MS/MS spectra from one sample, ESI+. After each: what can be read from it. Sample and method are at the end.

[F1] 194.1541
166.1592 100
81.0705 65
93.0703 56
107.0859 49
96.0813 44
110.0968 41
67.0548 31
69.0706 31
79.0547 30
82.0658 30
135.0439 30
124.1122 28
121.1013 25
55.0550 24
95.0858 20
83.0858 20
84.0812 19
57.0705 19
The ion is C12H20NO+. tR 7.6 min.

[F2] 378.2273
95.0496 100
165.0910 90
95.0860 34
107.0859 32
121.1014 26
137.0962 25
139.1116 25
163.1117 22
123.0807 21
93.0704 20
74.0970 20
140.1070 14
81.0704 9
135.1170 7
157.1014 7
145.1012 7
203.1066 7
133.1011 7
The ion is C21H32NO5+. tR 7.5 min.

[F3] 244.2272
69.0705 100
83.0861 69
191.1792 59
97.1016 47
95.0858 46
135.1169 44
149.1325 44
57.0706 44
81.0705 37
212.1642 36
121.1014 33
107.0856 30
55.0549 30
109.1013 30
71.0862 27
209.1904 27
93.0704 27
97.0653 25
Likely formula C14H29NO2 ([M+H]+, ion C14H30NO2+). tR 7.7 min.

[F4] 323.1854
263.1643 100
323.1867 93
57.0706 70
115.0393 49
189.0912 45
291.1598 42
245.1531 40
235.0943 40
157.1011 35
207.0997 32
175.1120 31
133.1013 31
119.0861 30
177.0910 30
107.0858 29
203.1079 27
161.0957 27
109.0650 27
The ion is C18H27O5+. tR 7.9 min.

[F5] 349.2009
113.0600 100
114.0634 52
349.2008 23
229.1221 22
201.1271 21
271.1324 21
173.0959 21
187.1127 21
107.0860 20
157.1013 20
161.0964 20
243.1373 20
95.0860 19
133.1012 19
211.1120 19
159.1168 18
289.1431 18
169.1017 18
The ion is C20H29O5+. This ion alone may not settle the call. tR 7.8 min.

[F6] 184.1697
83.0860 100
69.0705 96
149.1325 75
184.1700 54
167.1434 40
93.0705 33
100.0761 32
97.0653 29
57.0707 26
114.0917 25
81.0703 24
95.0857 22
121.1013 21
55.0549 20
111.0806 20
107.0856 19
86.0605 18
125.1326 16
The ion is C11H22NO+. tR 8.3 min.

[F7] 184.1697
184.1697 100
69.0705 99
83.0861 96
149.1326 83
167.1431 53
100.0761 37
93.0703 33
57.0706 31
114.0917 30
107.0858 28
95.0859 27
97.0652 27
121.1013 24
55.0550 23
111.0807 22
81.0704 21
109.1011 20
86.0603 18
The ion is C11H22NO+. tR 7.6 min.

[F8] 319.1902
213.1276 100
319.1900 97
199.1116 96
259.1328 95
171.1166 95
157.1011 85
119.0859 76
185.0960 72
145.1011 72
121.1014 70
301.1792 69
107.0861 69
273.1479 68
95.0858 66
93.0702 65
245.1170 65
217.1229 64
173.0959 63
The ion is C19H27O4+. tR 7.5 min.

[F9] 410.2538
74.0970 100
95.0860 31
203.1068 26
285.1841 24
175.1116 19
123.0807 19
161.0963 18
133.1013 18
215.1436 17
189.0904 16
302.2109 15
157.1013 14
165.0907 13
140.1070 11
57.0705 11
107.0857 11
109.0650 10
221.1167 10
The ion is C22H36NO6+. tR 7.8 min.

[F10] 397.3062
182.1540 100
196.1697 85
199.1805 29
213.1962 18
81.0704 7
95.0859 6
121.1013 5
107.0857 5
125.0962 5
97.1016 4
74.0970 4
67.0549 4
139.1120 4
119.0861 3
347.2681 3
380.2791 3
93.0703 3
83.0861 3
Likely formula C22H40N2O4 ([M+H]+, ion C22H41N2O4+). tR 7.7 min.

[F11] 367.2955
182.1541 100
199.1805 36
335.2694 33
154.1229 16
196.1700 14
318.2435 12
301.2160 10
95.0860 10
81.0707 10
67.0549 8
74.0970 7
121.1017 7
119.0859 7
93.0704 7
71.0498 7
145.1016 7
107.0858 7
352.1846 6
Best ion formula, uncertain: C21H39N2O3+. tR 8.3 min.

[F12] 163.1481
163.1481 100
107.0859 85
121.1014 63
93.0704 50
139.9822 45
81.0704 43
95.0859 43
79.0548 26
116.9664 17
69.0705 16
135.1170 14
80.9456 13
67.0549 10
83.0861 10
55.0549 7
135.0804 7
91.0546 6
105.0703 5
The ion is C12H19+. tR 8.4 min.

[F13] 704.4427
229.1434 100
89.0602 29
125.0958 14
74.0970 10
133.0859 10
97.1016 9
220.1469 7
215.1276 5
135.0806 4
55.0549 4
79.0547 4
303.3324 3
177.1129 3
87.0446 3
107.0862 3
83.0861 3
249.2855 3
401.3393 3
Likely formula C32H62O15 ([M+NH4]+, ion C32H66NO15+). tR 7.5 min.
Possible structures for C32H62O15 [M+NH4]+ (probability): COC(=O)CCCCCCCC(=O)OCCOCCOCCOCCOCCOCCOCCOCCOCCOCCOCCO (in silico) (0.16) | other (0.84)

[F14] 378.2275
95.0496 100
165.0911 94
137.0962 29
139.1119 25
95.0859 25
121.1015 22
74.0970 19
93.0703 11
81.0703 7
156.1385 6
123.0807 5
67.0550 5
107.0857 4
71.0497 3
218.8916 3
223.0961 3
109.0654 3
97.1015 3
The ion is C21H32NO5+. tR 8.0 min.

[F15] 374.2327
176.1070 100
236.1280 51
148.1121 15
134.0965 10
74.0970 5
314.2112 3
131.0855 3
The ion is C22H32NO4+. tR 8.3 min.

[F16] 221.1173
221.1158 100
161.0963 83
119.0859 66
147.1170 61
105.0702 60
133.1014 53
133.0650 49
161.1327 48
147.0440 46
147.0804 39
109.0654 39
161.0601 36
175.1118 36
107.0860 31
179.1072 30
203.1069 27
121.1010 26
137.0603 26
Unknown. tR 8.0 min.

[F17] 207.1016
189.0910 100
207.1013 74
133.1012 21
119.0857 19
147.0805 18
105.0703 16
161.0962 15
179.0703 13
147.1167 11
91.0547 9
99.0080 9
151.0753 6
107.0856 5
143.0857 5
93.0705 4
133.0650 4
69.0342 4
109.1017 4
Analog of Terrecyclic Acid (C=C1C(=O)CC2C3CCC(C(=O)O)C12CC3(C)C); mass difference -42.0470, -C3H6. 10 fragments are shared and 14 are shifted. Likely C12H14O3, observed as [M+H]+. The formula is firmer than the structure. tR 7.8 min.

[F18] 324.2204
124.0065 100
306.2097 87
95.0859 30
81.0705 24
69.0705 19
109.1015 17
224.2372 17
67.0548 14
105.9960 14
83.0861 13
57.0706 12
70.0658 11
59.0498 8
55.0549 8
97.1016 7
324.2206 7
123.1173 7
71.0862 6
Likely formula C15H33NO4S ([M+H]+, ion C15H34NO4S+). tR 8.2 min.
Possible structures for C15H33NO4S [M+H]+ (probability): CCCCCCCCCCCCC(O)C(N)CS(=O)(=O)O (in silico) (0.16) | other (0.84)

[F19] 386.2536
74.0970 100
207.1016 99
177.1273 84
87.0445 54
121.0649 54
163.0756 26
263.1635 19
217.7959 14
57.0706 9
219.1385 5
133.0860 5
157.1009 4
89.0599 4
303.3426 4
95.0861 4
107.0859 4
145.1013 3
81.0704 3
The ion is C20H36NO6+. Class: Benzene and substituted derivatives. tR 8.2 min.

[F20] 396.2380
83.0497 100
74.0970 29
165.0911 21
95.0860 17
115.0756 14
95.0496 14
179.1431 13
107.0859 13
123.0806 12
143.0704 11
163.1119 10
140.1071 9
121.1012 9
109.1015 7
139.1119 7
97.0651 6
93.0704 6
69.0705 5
The ion is C21H34NO6+. tR 7.5 min.

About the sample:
Source given for the study: environmental samples
MS platform: Q Exactive HF
Preparation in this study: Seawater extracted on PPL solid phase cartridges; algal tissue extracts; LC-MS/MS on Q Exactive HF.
This injection: setting: kelp forest site 1; water position: Benthos; extract: PPL solid phase extraction; material: seawater dissolved organic matter
Study: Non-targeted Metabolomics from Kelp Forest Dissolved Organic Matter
